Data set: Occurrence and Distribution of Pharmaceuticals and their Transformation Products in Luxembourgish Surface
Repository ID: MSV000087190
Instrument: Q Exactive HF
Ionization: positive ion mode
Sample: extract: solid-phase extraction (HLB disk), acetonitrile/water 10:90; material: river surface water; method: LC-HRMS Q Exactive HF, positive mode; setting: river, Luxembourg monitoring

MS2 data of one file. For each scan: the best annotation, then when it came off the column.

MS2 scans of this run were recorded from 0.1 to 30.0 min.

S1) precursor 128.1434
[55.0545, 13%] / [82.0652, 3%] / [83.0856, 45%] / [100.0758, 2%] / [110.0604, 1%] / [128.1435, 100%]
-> The ion is C8H18N+. Class: Organonitrogen compounds. It comes off at 5.4 min.
Peak formulas, by exact mass: 128.1435: precursor; 83.0856: C6H11+ (loss of C2H7N); 55.0545: C4H7+ (loss of C4H11N)

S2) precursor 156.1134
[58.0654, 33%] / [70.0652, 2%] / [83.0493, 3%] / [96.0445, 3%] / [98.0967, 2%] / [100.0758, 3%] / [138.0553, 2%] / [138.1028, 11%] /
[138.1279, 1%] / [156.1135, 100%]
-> The ion is C7H14N3O+. It comes off at 3.2 min.
Peak formulas, by exact mass: 156.1135: precursor; 138.1028: C7H12N3+ (loss of H2O); 100.0758: C5H10NO+ (loss of C2H4N2); 98.0967: C6H12N+ (loss of CH2N2O); 96.0445: C5H6NO+ (loss of C2H8N2); 83.0493: C5H7O+ (loss of C2H7N3); 70.0652: C4H8N+ (loss of C3H6N2O); 58.0654: C3H8N+ (loss of C4H6N2O)

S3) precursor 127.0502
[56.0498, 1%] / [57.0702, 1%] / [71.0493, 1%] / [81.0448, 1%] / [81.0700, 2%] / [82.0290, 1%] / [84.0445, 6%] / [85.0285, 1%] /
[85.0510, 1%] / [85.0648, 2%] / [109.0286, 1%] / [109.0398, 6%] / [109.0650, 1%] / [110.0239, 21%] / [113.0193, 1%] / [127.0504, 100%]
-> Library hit: Thymine; C5H6N2O2; [M+H]+; Cc1c[nH]c(=O)[nH]c1=O. It comes off at 6.1 min.
Peak formulas, by exact mass: 127.0504: precursor; 110.0239: C5H4NO2+ (loss of NH3); 109.0398: C5H5N2O+ (loss of H2O); 84.0445: C4H6NO+ (loss of HNCO); 82.0290: C4H4NO+ (loss of CH3NO); 81.0448: C4H5N2+ (loss of CH2O2); 56.0498: C3H6N+ (loss of C2HNO2)

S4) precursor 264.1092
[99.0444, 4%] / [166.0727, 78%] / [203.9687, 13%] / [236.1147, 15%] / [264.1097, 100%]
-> C11H14N5O3+; most likely C11H13N5O3 as [M+H]+. No structure assigned. It comes off at 3.1 min.
Peak formulas, by exact mass: 264.1097: precursor; 236.1147: C10H14N5O2+ (loss of CO); 166.0727: C6H8N5O+ (loss of C5H6O2); 99.0444: C5H7O2+

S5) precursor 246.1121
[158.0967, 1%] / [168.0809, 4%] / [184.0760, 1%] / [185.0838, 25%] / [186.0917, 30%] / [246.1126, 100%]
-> The ion is C14H16NO3+. It comes off at 5.0 min.
Peak formulas, by exact mass: 246.1126: precursor; 186.0917: C12H12NO+ (loss of C2H4O2); 185.0838: C12H11NO+•; 168.0809: C12H10N+ (loss of C2H6O3)

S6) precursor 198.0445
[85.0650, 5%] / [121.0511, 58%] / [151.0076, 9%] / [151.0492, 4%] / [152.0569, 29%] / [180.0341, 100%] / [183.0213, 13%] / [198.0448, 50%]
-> C6H8N5OS+; most likely C6H7N5OS as [M+H]+. No structure assigned. Class: Imidazopyrimidines. It comes off at 4.5 min.
Chance of each structure for C6H7N5OS [M+H]+: 2-methylsulfinyl-7H-purin-6-amine, CS(=O)c1nc(N)c2[nH]cnc2n1: 0.09; C[S+]([O-])c1nc(N)nc2[nH]cnc12 (in silico): 0.03; other: 0.88
Peak formulas, by exact mass: 198.0448: precursor; 183.0213: C5H5N5OS+•; 180.0341: C6H6N5S+ (loss of H2O); 152.0569: C5H6N5O+ (loss of CH2S); 151.0076: C5H3N4S+ (loss of CH5NO); 121.0511: C5H5N4+ (loss of CH3NOS)

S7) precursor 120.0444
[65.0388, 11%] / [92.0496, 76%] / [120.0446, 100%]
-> [M+H-H2O]+ of C7H7NO2: 2-Aminobenzoic acid, Nc1ccccc1C(=O)O. It comes off at 5.5 min.
Chance of each structure for C7H7NO2 [M+H-H2O]+: 2-Aminobenzoic acid, Nc1ccccc1C(=O)O: 0.94; other: 0.06
Peak formulas, by exact mass: 120.0446: precursor; 92.0496: C6H6N+ (loss of CO); 65.0388: C5H5+ (loss of C2HNO)

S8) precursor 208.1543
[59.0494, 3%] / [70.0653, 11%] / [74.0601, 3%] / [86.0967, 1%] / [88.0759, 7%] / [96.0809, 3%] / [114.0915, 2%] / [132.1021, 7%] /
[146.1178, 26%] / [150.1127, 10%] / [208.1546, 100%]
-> The ion is C9H22NO4+. It comes off at 2.5 min.
Peak formulas, by exact mass: 208.1546: precursor; 150.1127: C6H16NO3+ (loss of C3H6O); 146.1178: C7H16NO2+ (loss of C2H6O2); 132.1021: C6H14NO2+ (loss of C3H8O2); 114.0915: C6H12NO+ (loss of C3H10O3); 96.0809: C6H10N+; 88.0759: C4H10NO+; 74.0601: C3H8NO+; 70.0653: C4H8N+; 59.0494: C3H7O+

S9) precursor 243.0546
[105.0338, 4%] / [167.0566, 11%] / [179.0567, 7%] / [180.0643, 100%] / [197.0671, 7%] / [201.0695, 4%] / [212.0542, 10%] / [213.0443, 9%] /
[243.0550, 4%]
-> Best ion formula, uncertain: C8H11N4O3S+. It comes off at 6.5 min.
Peak formulas, by exact mass: 243.0550: precursor; 213.0443: C7H9N4O2S+ (loss of CH2O); 197.0671: C7H9N4O3+ (loss of CH2S); 180.0643: C7H8N4O2+•; 179.0567: C7H7N4O2+ (loss of CH4OS); 167.0566: C6H7N4O2+ (loss of C2H4OS)

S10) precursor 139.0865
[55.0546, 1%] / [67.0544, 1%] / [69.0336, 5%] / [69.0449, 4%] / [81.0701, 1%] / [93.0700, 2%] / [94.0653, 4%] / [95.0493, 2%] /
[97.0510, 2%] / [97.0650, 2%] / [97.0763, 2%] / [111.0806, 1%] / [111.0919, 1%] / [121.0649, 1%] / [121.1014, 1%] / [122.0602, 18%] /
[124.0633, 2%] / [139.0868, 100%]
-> The ion is C7H11N2O+. It comes off at 5.5 min.
Peak formulas, by exact mass: 139.0868: precursor; 122.0602: C7H8NO+ (loss of NH3); 111.0919: C6H11N2+ (loss of CO); 97.0763: C5H9N2+ (loss of C2H2O); 97.0650: C6H9O+ (loss of CH2N2); 95.0493: C6H7O+ (loss of CH4N2); 94.0653: C6H8N+ (loss of CH3NO); 81.0701: C6H9+ (loss of CH2N2O); 69.0449: C3H5N2+ (loss of C4H6O); 69.0336: C4H5O+ (loss of C3H6N2); 67.0544: C5H7+ (loss of C2H4N2O); 55.0546: C4H7+ (loss of C3H4N2O)

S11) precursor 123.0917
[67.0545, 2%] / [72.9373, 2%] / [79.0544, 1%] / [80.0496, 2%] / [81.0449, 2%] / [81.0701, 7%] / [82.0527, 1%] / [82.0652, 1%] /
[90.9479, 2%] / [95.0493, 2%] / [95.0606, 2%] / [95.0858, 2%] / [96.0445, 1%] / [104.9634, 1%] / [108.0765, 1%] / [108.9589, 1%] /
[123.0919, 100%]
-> The ion is C7H11N2+. It comes off at 2.4 min.
Peak formulas, by exact mass: 123.0919: precursor; 95.0606: C5H7N2+ (loss of C2H4); 82.0652: C5H8N+ (loss of C2H3N); 81.0701: C6H9+ (loss of CH2N2); 81.0449: C4H5N2+ (loss of C3H6); 80.0496: C5H6N+ (loss of C2H5N); 79.0544: C6H7+ (loss of CH4N2); 67.0545: C5H7+ (loss of C2H4N2)

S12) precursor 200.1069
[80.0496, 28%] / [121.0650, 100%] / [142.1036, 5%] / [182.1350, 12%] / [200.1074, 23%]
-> C13H14NO+; most likely C13H14NO as [M]+. No structure assigned. It comes off at 4.4 min.
Chance of each structure for C13H13NO [M]+: 4-(2-pyridin-1-ium-1-ylethyl)phenolate, [O-]c1ccc(CC[n+]2ccccc2)cc1: 0.16; other: 0.84
Peak formulas, by exact mass: 200.1074: precursor; 121.0650: C8H9O+ (loss of C5H5N); 80.0496: C5H6N+

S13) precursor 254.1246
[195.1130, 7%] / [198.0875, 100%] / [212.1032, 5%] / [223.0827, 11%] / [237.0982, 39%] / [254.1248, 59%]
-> C10H16N5O3+; most likely C10H15N5O3 as [M+H]+. No structure assigned. It comes off at 4.1 min.
Peak formulas, by exact mass: 254.1248: precursor; 237.0982: C10H13N4O3+ (loss of NH3); 223.0827: C9H11N4O3+ (loss of CH5N); 212.1032: C9H14N3O3+ (loss of CH2N2); 198.0875: C8H12N3O3+ (loss of C2H4N2)

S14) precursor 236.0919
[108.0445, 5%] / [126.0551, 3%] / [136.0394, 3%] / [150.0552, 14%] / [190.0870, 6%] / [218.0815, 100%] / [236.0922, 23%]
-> C12H14NO4+; most likely C12H13NO4 as [M+H]+. No structure assigned. It comes off at 3.7 min.
Peak formulas, by exact mass: 236.0922: precursor; 218.0815: C12H12NO3+ (loss of H2O); 190.0870: C11H12NO2+ (loss of CH2O2); 150.0552: C8H8NO2+ (loss of C4H6O2); 108.0445: C6H6NO+

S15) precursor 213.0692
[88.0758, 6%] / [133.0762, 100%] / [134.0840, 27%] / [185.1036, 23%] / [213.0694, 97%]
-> C9H13N2O2S+; most likely C9H12N2O2S as [M+H]+. No structure assigned. It comes off at 6.1 min.
Peak formulas, by exact mass: 213.0694: precursor; 134.0840: C8H10N2+•; 133.0762: C8H9N2+ (loss of CH4O2S); 88.0758: C4H10NO+

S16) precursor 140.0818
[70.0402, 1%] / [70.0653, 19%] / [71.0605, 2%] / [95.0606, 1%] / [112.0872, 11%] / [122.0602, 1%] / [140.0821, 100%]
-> The ion is C6H10N3O+. It comes off at 3.4 min.
Peak formulas, by exact mass: 140.0821: precursor; 112.0872: C5H10N3+ (loss of CO); 71.0605: C3H7N2+ (loss of C3H3NO); 70.0653: C4H8N+ (loss of C2H2N2O)

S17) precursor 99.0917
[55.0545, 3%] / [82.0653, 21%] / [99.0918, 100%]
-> The ion is C5H11N2+. Class: Organonitrogen compounds. It comes off at 2.3 min.
Chance of each structure for C5H10N2 [M+H]+: 5-aminopentanenitrile, N#CCCCCN: 0.44; other: 0.56
Peak formulas, by exact mass: 99.0918: precursor; 82.0653: C5H8N+ (loss of NH3); 55.0545: C4H7+ (loss of CH4N2)

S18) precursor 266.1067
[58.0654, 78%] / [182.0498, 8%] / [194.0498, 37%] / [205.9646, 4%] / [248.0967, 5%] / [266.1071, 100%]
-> C11H16N5OS+; most likely C11H15N5OS as [M+H]+. No structure assigned. It comes off at 6.0 min.
Chance of each structure for C11H15N5OS [M+H]+: CSc1nc(NCC=C(C)CO)c2[nH]cnc2n1: 0.49; other: 0.51
Peak formulas, by exact mass: 266.1071: precursor; 248.0967: C11H14N5S+ (loss of H2O); 194.0498: C7H8N5S+ (loss of C4H8O); 182.0498: C6H8N5S+ (loss of C5H8O); 58.0654: C3H8N+
